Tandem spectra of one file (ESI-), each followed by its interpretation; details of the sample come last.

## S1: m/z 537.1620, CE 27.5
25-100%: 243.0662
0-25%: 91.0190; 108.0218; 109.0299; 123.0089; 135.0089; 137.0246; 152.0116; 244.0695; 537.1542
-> C25H29O13-; most likely C25H30O13 as [M-H]-. No structure assigned.

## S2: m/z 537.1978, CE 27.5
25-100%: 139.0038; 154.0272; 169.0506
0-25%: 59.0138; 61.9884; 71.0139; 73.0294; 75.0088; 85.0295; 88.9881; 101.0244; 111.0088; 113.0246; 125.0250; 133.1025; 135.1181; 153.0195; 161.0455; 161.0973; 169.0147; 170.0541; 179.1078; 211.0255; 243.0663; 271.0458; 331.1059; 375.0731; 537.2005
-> Ion formula C26H33O12-; adduct and structure open.

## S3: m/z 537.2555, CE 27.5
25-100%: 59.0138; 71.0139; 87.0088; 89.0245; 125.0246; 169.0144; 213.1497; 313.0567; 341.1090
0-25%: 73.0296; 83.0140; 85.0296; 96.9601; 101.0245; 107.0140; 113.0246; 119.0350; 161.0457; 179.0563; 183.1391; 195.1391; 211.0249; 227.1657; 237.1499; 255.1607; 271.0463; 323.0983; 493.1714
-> C24H41O13-; most likely C24H42O13 as [M-H]-. No structure assigned.

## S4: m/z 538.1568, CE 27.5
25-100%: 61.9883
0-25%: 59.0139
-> Precursor ion composition C24H28NO13-; no structure assigned.

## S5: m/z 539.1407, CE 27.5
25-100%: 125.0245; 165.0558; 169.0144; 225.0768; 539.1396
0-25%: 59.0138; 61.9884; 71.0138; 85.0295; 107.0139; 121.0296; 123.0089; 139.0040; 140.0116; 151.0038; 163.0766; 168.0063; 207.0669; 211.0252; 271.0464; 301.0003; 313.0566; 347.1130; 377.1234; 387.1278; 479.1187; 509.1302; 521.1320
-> Ion formula C24H27O14-; adduct and structure open.

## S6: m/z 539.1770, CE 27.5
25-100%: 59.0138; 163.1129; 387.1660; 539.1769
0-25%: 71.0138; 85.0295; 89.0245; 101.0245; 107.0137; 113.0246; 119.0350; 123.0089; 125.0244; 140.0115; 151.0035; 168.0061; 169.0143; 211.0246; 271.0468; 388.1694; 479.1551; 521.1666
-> C25H31O13-; most likely C25H32O13 as [M-H]-. No structure assigned. Likely class: Fatty Acyls.
Structure candidates for C25H32O13 [M-H]-, most likely first: O=C(O)CC1CCC(=O)C1CC=CCCOC1OC(COC(=O)c2cc(O)c(O)c(O)c2)C(O)C(O)C1O (0.11); CC(C=CCC1C(=O)CCC1CC(=O)O)OC1OC(COC(=O)c2cc(O)c(O)c(O)c2)C(O)C(O)C1O (0.06); none of these (0.83)

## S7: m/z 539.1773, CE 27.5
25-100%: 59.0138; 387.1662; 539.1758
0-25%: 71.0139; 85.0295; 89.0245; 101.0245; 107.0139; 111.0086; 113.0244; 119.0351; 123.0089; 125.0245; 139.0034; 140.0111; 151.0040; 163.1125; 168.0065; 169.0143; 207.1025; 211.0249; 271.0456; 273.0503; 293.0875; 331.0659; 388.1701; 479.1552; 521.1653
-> C25H31O13-; most likely C25H32O13 as [M-H]-. No structure assigned. Likely class: Fatty Acyls.
Structure candidates for C25H32O13 [M-H]-, most likely first: O=C(O)CC1CCC(=O)C1CC=CCCOC1OC(COC(=O)c2cc(O)c(O)c(O)c2)C(O)C(O)C1O (0.11); CC(C=CCC1C(=O)CCC1CC(=O)O)OC1OC(COC(=O)c2cc(O)c(O)c(O)c2)C(O)C(O)C1O (0.06); none of these (0.83)

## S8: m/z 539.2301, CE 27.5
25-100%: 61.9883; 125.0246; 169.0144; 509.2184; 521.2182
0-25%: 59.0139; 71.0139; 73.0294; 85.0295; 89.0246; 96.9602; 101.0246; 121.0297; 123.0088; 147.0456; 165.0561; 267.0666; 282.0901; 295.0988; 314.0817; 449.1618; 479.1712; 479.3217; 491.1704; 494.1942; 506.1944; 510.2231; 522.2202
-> Ion formula C30H35O9-; adduct and structure open.

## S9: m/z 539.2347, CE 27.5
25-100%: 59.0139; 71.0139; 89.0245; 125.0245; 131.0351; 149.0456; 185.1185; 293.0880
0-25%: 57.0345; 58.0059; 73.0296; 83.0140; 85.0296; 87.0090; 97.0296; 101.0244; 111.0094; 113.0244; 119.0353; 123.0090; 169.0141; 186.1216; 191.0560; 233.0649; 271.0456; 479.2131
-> C23H39O14-; most likely C21H36O12 as [M+CH3COO]-. No structure assigned.

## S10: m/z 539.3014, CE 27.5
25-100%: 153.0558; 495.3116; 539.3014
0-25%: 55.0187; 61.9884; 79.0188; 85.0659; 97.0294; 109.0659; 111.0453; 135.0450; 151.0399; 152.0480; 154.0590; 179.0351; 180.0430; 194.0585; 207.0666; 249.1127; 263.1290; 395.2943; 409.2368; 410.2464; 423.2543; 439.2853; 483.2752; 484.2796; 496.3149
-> C32H43O7-; most likely C32H44O7 as [M-H]-. No structure assigned.

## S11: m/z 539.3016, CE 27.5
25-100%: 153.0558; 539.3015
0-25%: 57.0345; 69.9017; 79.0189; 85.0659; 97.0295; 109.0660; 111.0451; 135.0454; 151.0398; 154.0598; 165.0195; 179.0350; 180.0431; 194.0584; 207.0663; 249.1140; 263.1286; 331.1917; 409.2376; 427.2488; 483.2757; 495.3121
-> C32H43O7-; most likely C32H44O7 as [M-H]-. No structure assigned.

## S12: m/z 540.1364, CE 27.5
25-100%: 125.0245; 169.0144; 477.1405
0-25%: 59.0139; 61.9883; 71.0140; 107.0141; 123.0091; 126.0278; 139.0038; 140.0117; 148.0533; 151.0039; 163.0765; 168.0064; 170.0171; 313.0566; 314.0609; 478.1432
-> Fragments: 313.0566 C13H13O9-, 169.0144 C7H5O5-, 125.0245 C6H5O3-. The ion is best explained as C23H26NO14-.

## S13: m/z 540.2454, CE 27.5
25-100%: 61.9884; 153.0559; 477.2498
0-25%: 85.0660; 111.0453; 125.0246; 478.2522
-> Main product ions: 153.0559 C8H9O3-, 125.0246 C6H5O3-, 85.0660 C5H9O-. The ion is best explained as C26H38NO11-.

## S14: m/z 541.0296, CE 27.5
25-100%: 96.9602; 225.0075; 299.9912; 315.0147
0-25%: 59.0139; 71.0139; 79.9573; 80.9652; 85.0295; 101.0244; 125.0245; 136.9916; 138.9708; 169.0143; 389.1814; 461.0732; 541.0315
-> Best formula C21H18O15S as [M-H]-; not identified further.

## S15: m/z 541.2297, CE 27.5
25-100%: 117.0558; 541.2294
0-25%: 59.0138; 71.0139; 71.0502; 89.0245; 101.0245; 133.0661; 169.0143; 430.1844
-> Fragment formulas: 133.0661 C9H9O-, 117.0558 C5H9O3-, 89.0245 C3H5O3-, 71.0502 C4H7O-, 71.0139 C3H3O2-, 59.0138 C2H3O2-. Ion formula C26H37O12-; adduct and structure open.

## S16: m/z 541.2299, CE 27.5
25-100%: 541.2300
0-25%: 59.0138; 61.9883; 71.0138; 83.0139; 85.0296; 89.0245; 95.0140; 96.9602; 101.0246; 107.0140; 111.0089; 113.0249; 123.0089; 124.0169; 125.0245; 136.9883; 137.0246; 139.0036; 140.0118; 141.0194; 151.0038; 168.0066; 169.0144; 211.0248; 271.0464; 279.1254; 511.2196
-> Assigned ions: 511.2196 C25H35O11-, 271.0464 C11H11O8-, 169.0144 C7H5O5-, 125.0245 C6H5O3-. C26H37O12-; most likely C26H38O12 as [M-H]-. No structure assigned.

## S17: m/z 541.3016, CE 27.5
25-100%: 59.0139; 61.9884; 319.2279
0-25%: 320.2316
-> Main product ions: 319.2279 C20H31O3-, 59.0139 C2H3O2-. Ion formula C28H45O10-; adduct and structure open.

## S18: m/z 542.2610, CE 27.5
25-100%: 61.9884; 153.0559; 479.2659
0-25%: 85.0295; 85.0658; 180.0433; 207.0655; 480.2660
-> Not annotated.

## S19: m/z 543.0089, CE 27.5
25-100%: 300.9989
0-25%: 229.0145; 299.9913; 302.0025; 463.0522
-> C20H15O16S-; most likely C20H16O16S as [M-H]-. No structure assigned. Likely class: Tannins.
Structure candidates for C20H16O16S [M-H]-, most likely first: O=c1oc2c(O)c(OC3OC(CO)C(O)C(OS(=O)(=O)O)C3O)cc3c(=O)oc4c(O)c(O)cc1c4c23 (in silico) (0.12); O=c1oc2c(O)c(OC3OC(COS(=O)(=O)O)C(O)C(O)C3O)cc3c(=O)oc4c(O)c(O)cc1c4c23 (in silico) (0.04); none of these (0.84)

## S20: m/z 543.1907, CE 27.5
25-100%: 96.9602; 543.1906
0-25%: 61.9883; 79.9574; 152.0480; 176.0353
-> Not annotated.

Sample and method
Study organism: Syzygium hancei
MS platform: Q Exactive
Study: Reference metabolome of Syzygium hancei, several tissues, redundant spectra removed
